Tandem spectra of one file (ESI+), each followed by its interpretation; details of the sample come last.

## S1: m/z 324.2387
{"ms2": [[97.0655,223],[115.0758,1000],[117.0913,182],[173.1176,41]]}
Ion formula C15H34NO6+; adduct and structure open. RT 223 s.
Peak assignments: 97.0655 C6H9O+; 115.0758 C6H11O2+; 117.0913 C6H13O2+; 173.1176 C9H17O3+

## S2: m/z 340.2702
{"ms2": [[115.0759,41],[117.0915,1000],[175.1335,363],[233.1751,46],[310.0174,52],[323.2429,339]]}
Ion C16H38NO6+, likely [M+NH4]+ of C16H34O6; structure open. Likely class: Organooxygen compounds. RT 247 s.
Peak assignments: 115.0759 C6H11O2+; 117.0915 C6H13O2+; 175.1335 C9H19O3+; 323.2429 C16H35O6+ (NH3 lost)
Structure candidates for C16H34O6 [M+NH4]+, most likely first: COCC(C)OCC(C)OCC(C)OCC(C)OCC(C)O 17%; COCCCOCCCOCCCOCCCOCCCO (in silico) 14%; COC(C)COC(C)COC(C)COC(C)COC(C)CO 12%; other 57%

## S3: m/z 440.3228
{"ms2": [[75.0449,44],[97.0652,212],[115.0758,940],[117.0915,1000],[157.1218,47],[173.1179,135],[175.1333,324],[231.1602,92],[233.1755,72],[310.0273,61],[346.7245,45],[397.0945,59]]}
Ion C21H46NO8+, likely [M+NH4]+ of C21H42O8; structure open. Likely class: Organooxygen compounds. RT 260 s.
Peak assignments: 75.0449 C3H7O2+; 97.0652 C6H9O+; 115.0758 C6H11O2+; 117.0915 C6H13O2+; 173.1179 C9H17O3+; 175.1333 C9H19O3+; 231.1602 C12H23O4+; 233.1755 C12H25O4+
Structure candidates for C21H42O8 [M+NH4]+, most likely first: CC(O)COC(C)COC(C)COC(C)COC(C)COC(C)COCC1CO1 (in silico) 13%; other 87%

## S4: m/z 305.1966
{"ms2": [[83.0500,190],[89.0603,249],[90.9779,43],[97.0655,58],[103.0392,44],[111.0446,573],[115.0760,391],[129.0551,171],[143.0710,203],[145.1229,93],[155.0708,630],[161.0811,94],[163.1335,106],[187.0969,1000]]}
Ion C15H29O6+, likely [M+H]+ of C15H28O6; structure open. Likely class: Fatty Acyls. RT 310 s.
Peak assignments: 83.0500 C5H7O+; 89.0603 C4H9O2+; 97.0655 C6H9O+; 103.0392 C4H7O3+; 111.0446 C6H7O2+; 115.0760 C6H11O2+; 129.0551 C6H9O3+; 143.0710 C7H11O3+; 145.1229 C8H17O2+; 155.0708 C8H11O3+; 161.0811 C7H13O4+; 163.1335 C8H19O3+; 187.0969 C9H15O4+

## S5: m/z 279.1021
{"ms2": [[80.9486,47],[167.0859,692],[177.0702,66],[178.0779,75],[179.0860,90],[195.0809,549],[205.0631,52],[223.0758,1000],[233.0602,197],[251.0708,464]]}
Ion formula C18H15O3+; adduct and structure open. RT 365 s.
Peak assignments: 167.0859 C13H11+; 177.0702 C14H9+; 179.0860 C14H11+; 195.0809 C14H11O+ (C4H4O2 lost); 223.0758 C15H11O2+ (C3H4O lost); 233.0602 C16H9O2+ (C2H6O lost); 251.0708 C16H11O3+ (C2H4 lost)

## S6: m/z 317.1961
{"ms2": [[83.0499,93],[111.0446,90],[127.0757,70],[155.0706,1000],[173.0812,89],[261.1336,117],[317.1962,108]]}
Ion formula probably C16H29O6+. RT 374 s.
Peak assignments: 83.0499 C5H7O+; 111.0446 C6H7O2+; 127.0757 C7H11O2+; 155.0706 C8H11O3+; 173.0812 C8H13O4+; 261.1336 C12H21O6+ (C4H8 lost); 317.1962 C16H29O6+ (precursor)

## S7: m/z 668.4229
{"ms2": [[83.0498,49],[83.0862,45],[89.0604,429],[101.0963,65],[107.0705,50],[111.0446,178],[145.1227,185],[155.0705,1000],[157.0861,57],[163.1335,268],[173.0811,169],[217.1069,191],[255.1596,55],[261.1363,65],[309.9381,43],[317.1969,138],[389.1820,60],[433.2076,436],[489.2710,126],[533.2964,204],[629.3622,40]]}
Ion C32H62NO13+, likely [M+NH4]+ of C32H58O13; structure open. RT 398 s.
Peak assignments: 83.0498 C5H7O+; 83.0862 C6H11+; 89.0604 C4H9O2+; 101.0963 C6H13O+; 107.0705 C4H11O3+; 111.0446 C6H7O2+; 145.1227 C8H17O2+; 155.0705 C8H11O3+; 157.0861 C8H13O3+; 163.1335 C8H19O3+; 173.0811 C8H13O4+; 255.1596 C14H23O4+; 317.1969 C16H29O6+
Structure candidates for C32H58O13 [M+NH4]+, most likely first: CCCCOCCOCCOC(=O)CCCCC(=O)OCCOCCOC(=O)CCCCC(=O)OCCOCCOCCCC (in silico) 20%; other 80%

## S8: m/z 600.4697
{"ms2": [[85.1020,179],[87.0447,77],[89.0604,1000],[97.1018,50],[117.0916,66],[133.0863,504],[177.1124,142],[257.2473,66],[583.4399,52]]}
Ion C30H66NO10+, likely [M+NH4]+ of C30H62O10; structure open. Likely class: Organooxygen compounds. RT 425 s.
Peak assignments: 85.1020 C6H13+; 87.0447 C4H7O2+; 89.0604 C4H9O2+; 97.1018 C7H13+; 117.0916 C6H13O2+; 133.0863 C6H13O3+; 177.1124 C8H17O4+
Structure candidates for C30H62O10 [M+NH4]+, most likely first: CCCCCCCCCCOCC(C)OCC(C)OCCOCCOCCOCCOCCOCCOCCO 51%; Polidocanol, CCCCCCCCCCCCOCCOCCOCCOCCOCCOCCOCCOCCOCCO 3%; other 46%

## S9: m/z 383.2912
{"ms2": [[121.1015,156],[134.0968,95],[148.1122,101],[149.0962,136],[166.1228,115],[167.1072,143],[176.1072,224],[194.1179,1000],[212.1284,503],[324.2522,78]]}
Ion C21H39N2O4+, likely [M+NH4]+ of C21H35NO4; structure open. RT 467 s.
Peak assignments: 121.1015 C9H13+; 134.0968 C9H12N+; 148.1122 C10H14N+; 149.0962 C10H13O+; 166.1228 C10H16NO+; 167.1072 C10H15O2+; 176.1072 C11H14NO+; 194.1179 C11H16NO2+; 212.1284 C11H18NO3+

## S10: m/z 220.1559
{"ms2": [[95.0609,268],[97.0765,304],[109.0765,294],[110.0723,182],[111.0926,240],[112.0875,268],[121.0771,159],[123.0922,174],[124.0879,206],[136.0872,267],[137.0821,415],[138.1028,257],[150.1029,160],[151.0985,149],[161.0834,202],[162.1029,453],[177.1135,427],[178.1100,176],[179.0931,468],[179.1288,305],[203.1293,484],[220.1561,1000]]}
Ion formula C11H18N5+; adduct and structure open. Another ion of the same compound would help confirm this. RT 718 s.
Peak assignments: 95.0609 C5H7N2+; 97.0765 C5H9N2+; 109.0765 C6H9N2+; 110.0723 C5H8N3+; 111.0926 C6H11N2+; 112.0875 C5H10N3+; 121.0771 C7H9N2+ (C4H9N3 lost); 123.0922 C7H11N2+ (C4H7N3 lost); 124.0879 C6H10N3+ (C5H8N2 lost); 136.0872 C7H10N3+ (C4H8N2 lost); 137.0821 C6H9N4+ (C5H9N lost); 138.1028 C7H12N3+ (C4H6N2 lost); 150.1029 C8H12N3+ (C3H6N2 lost); 151.0985 C7H11N4+ (C4H7N lost); 161.0834 C8H9N4+ (C3H9N lost); 162.1029 C9H12N3+ (C2H6N2 lost); 178.1100 C8H12N5+ (C3H6 lost); 203.1293 C11H15N4+ (NH3 lost); 220.1561 C11H18N5+ (precursor)

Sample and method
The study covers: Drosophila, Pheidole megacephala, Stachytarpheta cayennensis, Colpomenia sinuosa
Instrument: Q Exactive
Method: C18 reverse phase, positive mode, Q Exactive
Extract: methanol-water (7:3)
Latitude and longitude as deposited: 21.64 N, 158.07 W
Study: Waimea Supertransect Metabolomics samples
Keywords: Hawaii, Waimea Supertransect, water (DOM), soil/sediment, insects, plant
